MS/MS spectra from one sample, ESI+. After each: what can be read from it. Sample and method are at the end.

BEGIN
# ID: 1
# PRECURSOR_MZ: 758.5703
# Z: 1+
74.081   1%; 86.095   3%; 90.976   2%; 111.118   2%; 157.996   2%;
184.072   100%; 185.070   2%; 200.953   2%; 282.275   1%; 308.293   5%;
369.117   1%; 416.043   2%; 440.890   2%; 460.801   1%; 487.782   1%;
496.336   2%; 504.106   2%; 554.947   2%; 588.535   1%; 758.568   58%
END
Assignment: Lipid: PC 34:2 (C42H80NO8P, [M+H]+).
Fragment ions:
  m/z 184.072 C5H15NO4P+
  m/z 308.293 C20H38NO+
  m/z 758.568 C42H81NO8P+ precursor

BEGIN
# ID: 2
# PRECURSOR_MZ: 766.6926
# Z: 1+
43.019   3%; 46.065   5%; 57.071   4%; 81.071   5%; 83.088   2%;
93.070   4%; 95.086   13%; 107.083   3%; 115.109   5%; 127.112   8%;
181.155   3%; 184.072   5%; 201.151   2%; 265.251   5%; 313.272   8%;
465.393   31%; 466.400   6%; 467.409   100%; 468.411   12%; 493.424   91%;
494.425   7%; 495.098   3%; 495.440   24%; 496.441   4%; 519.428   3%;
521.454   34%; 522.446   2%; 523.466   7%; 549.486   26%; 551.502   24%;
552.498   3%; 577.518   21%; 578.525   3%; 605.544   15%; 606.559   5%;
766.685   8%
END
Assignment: Lipid: TG 44:1 (C47H88O6, [M+NH4]+).
Fragment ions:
  m/z 46.065 C2H8N+
  m/z 93.070 C7H9+
  m/z 95.086 C7H11+
  m/z 127.112 C8H15O+
  m/z 313.272 C19H37O3+
  m/z 465.393 C29H53O4+
  m/z 467.409 C29H55O4+
  m/z 493.424 C31H57O4+
  m/z 495.440 C31H59O4+
  m/z 521.454 C33H61O4+
  m/z 549.486 C35H65O4+
  m/z 551.502 C35H67O4+
  m/z 577.518 C37H69O4+ (C10H23NO2 lost)
  m/z 766.685 C47H92NO6+ precursor

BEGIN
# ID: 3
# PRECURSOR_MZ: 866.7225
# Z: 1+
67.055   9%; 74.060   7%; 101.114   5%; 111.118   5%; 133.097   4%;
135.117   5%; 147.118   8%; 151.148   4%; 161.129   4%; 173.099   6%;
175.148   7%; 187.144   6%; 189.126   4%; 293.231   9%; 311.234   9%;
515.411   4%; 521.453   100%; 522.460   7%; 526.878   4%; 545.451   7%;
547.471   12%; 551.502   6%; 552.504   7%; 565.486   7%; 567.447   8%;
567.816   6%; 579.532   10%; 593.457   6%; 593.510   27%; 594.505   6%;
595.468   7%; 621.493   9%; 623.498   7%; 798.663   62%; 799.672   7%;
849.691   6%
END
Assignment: C55H96NO6+; most likely C55H92O6 as [M+NH4]+. No structure assigned. Likely class: Glycerolipids.
Fragment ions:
  m/z 67.055 C5H7+
  m/z 135.117 C10H15+
  m/z 151.148 C11H19+
  m/z 175.148 C13H19+
  m/z 189.126 C13H17O+
  m/z 293.231 C15H33O5+
  m/z 521.453 C33H61O4+
  m/z 547.471 C35H63O4+
  m/z 551.502 C35H67O4+
  m/z 579.532 C37H71O4+
  m/z 593.457 C39H61O4+
  m/z 849.691 C55H93O6+ (NH3 lost)

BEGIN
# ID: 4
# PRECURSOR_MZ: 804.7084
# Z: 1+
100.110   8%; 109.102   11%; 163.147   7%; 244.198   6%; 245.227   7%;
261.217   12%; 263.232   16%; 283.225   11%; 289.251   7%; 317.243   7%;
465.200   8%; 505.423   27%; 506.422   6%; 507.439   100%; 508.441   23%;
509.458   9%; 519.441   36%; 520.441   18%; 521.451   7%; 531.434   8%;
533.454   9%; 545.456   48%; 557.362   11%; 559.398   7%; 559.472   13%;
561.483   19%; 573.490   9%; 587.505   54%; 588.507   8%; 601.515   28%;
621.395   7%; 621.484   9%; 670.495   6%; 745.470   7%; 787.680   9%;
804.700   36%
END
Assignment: triacylglycerol; TG 47:3; C50H90O6; [M+NH4]+.
Fragment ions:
  m/z 163.147 C12H19+
  m/z 283.225 C17H31O3+
  m/z 505.423 C32H57O4+
  m/z 507.439 C32H59O4+
  m/z 519.441 C33H59O4+
  m/z 533.454 C34H61O4+
  m/z 545.456 C35H61O4+
  m/z 559.472 C36H63O4+
  m/z 787.680 C50H91O6+ (NH3 lost)
  m/z 804.700 C50H94NO6+ precursor

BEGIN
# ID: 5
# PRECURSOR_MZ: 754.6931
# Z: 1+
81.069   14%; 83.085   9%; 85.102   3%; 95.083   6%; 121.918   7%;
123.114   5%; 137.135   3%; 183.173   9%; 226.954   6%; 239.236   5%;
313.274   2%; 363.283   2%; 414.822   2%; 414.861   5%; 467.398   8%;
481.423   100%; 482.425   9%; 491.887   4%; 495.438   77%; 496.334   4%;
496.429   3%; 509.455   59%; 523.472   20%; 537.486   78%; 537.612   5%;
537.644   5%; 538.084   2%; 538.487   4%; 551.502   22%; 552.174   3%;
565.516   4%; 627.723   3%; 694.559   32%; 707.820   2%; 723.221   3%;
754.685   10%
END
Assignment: [M+NH4]+ of TG 43:0, C46H88O6 (rule-based lipid annotation).
Fragment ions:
  m/z 81.069 C6H9+
  m/z 83.085 C6H11+
  m/z 239.236 C16H31O+
  m/z 481.423 C30H57O4+
  m/z 495.438 C31H59O4+
  m/z 509.455 C32H61O4+
  m/z 523.472 C33H63O4+
  m/z 537.486 C34H65O4+
  m/z 551.502 C35H67O4+
  m/z 754.685 C46H92NO6+ precursor

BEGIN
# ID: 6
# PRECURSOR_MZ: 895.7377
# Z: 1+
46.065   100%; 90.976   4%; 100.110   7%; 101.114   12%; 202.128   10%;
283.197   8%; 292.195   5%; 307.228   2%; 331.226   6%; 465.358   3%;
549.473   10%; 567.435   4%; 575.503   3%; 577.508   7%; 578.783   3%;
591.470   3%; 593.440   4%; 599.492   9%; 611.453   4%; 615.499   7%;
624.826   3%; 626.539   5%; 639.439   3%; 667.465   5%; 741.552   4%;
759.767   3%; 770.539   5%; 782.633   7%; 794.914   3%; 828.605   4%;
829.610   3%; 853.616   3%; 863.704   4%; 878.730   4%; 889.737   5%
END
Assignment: Unassigned.

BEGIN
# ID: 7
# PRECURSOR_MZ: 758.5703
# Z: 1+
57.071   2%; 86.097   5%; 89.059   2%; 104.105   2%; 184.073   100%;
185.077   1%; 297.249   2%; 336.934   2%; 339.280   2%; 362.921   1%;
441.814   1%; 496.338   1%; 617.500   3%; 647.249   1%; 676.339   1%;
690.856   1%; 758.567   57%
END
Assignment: Level 3: PC 34:2 | C42H80NO8P | [M+H]+.
Fragment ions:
  m/z 86.097 C5H12N+
  m/z 184.073 C5H15NO4P+
  m/z 758.567 C42H81NO8P+ precursor

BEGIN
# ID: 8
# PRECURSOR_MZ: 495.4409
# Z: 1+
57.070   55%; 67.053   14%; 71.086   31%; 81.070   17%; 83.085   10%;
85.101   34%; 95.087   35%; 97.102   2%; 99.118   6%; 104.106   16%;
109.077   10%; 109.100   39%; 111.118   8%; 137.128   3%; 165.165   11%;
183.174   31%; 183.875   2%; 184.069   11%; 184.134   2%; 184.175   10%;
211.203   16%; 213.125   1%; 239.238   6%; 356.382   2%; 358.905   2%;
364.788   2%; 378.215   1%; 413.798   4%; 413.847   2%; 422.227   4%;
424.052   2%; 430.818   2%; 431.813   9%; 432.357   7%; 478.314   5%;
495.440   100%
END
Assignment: C31H59O4+; most likely C31H60O5 as [M+H-H2O]+. No structure assigned. Likely class: Glycerolipids.
Fragment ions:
  m/z 57.070 C4H9+
  m/z 67.053 C5H7+
  m/z 71.086 C5H11+
  m/z 81.070 C6H9+
  m/z 83.085 C6H11+
  m/z 85.101 C6H13+
  m/z 109.100 C8H13+
  m/z 183.174 C12H23O+
  m/z 495.440 C31H59O4+ precursor

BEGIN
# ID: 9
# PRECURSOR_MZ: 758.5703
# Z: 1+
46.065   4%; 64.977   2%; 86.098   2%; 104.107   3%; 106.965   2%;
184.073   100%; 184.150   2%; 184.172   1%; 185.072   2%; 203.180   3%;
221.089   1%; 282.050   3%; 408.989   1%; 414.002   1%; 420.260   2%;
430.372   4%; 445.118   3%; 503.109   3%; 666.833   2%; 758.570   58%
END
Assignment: phosphatidylcholine; PC 34:2; C42H80NO8P; [M+H]+.
Fragment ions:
  m/z 184.073 C5H15NO4P+
  m/z 758.570 C42H81NO8P+ precursor

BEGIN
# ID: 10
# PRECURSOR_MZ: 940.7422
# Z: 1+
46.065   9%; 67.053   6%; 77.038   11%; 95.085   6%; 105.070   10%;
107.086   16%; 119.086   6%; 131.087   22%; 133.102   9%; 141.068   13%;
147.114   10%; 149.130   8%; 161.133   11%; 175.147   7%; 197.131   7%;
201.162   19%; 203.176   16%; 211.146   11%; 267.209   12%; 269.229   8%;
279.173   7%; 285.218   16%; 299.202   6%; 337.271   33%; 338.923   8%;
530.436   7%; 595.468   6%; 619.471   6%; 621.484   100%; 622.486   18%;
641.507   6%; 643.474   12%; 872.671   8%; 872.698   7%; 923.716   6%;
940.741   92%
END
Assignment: [M+NH4]+ of TG 58:12, C61H94O6 (rule-based lipid annotation).
Fragment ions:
  m/z 46.065 C2H8N+
  m/z 77.038 C6H5+
  m/z 95.085 C7H11+
  m/z 105.070 C8H9+
  m/z 107.086 C8H11+
  m/z 119.086 C9H11+
  m/z 133.102 C10H13+
  m/z 175.147 C13H19+
  m/z 197.131 C15H17+
  m/z 201.162 C15H21+
  m/z 279.173 C20H23O+
  m/z 530.436 C37H56NO+
  m/z 619.471 C41H63O4+
  m/z 621.484 C41H65O4+
  m/z 872.671 C56H90NO6+ (C5H8 lost)
  m/z 940.741 C61H98NO6+ precursor

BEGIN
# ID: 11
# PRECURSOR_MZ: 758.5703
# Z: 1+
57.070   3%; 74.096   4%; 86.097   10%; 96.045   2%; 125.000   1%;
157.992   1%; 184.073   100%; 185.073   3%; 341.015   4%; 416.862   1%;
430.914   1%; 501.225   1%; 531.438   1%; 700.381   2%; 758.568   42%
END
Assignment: [M+H]+ of PC 34:2, C42H80NO8P (rule-based lipid annotation).
Fragment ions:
  m/z 86.097 C5H12N+
  m/z 184.073 C5H15NO4P+
  m/z 758.568 C42H81NO8P+ precursor

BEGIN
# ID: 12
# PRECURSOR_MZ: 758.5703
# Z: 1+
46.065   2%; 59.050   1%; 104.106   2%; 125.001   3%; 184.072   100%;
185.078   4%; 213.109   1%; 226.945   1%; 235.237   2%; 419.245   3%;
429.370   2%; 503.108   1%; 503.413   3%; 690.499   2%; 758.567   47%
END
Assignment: phosphatidylcholine; PC 34:2; C42H80NO8P; [M+H]+.
Fragment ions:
  m/z 184.072 C9H12O4+•
  m/z 758.567 C42H81NO8P+ precursor

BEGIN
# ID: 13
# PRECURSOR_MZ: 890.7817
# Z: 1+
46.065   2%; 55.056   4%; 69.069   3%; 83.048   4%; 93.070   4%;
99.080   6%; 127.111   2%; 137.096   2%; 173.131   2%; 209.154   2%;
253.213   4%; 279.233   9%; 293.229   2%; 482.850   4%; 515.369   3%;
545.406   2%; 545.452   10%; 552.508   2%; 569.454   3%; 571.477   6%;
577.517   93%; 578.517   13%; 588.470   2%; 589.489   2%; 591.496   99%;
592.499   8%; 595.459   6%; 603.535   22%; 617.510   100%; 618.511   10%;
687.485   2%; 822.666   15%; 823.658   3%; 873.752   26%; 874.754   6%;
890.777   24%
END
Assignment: C55H104NO7+; most likely C55H100O7 as [M+NH4]+. No structure assigned. Likely class: Glycerolipids.
Fragment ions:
  m/z 83.048 C5H7O+
  m/z 99.080 C6H11O+
  m/z 577.517 C37H69O4+
  m/z 591.496 C37H67O5+
  m/z 603.535 C39H71O4+
  m/z 617.510 C39H69O5+
  m/z 873.752 C55H101O7+ (NH3 lost)
  m/z 890.777 C55H104NO7+ precursor

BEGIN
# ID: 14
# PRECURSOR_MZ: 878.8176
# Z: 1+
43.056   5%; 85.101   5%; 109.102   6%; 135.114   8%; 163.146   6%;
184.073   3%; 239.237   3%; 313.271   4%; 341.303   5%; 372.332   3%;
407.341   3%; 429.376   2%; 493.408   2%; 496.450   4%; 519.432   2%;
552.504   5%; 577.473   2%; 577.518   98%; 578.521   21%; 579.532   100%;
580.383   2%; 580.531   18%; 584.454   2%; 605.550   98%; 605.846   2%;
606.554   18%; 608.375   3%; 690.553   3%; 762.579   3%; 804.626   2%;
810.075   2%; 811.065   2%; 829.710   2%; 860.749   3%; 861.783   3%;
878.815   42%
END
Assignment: Level 3: TG 52:1 | C55H104O6 | [M+NH4]+.
Fragment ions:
  m/z 85.101 C6H13+
  m/z 341.303 C21H41O3+
  m/z 577.518 C37H69O4+
  m/z 579.532 C37H71O4+
  m/z 580.531 C36H70NO4+
  m/z 605.550 C39H73O4+
  m/z 878.815 C55H108NO6+ precursor

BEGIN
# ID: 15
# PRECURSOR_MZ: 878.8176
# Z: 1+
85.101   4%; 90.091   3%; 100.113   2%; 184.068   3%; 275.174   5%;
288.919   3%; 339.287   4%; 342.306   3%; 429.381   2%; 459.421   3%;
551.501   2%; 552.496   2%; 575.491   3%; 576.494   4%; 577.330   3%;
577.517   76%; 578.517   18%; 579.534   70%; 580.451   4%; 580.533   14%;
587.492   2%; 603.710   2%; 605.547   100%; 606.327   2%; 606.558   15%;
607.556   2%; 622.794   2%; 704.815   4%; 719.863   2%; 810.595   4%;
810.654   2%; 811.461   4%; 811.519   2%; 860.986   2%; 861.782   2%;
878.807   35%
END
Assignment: Level 3: TG 52:1 | C55H104O6 | [M+NH4]+.
Fragment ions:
  m/z 577.517 C37H69O4+
  m/z 579.534 C37H71O4+
  m/z 605.547 C39H73O4+
  m/z 878.807 C55H108NO6+ precursor

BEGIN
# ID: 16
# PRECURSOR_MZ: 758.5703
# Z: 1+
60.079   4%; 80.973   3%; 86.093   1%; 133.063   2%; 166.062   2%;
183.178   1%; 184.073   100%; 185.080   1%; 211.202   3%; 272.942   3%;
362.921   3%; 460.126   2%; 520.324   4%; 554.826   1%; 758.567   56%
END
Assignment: PC 34:2, C42H80NO8P, [M+H]+; phosphatidylcholine by its class-specific fragments.
Fragment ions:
  m/z 184.073 C5H15NO4P+
  m/z 758.567 C42H81NO8P+ precursor

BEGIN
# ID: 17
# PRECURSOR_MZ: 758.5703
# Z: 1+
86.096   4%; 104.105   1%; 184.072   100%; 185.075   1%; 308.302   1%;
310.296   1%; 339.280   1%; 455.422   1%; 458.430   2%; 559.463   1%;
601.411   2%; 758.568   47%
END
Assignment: phosphatidylcholine; PC 34:2; C42H80NO8P; [M+H]+.
Fragment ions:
  m/z 184.072 C5H15NO4P+
  m/z 758.568 C42H81NO8P+ precursor

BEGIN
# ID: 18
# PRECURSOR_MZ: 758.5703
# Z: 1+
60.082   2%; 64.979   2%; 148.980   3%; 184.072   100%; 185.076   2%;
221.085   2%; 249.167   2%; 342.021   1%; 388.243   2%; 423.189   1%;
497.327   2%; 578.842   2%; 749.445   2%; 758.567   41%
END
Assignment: phosphatidylcholine; PC 34:2; C42H80NO8P; [M+H]+.
Fragment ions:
  m/z 184.072 C9H12O4+•
  m/z 758.567 C42H81NO8P+ precursor

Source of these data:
Source: Homo sapiens
Instrument: 6545 Q-TOF LC/MS
Study: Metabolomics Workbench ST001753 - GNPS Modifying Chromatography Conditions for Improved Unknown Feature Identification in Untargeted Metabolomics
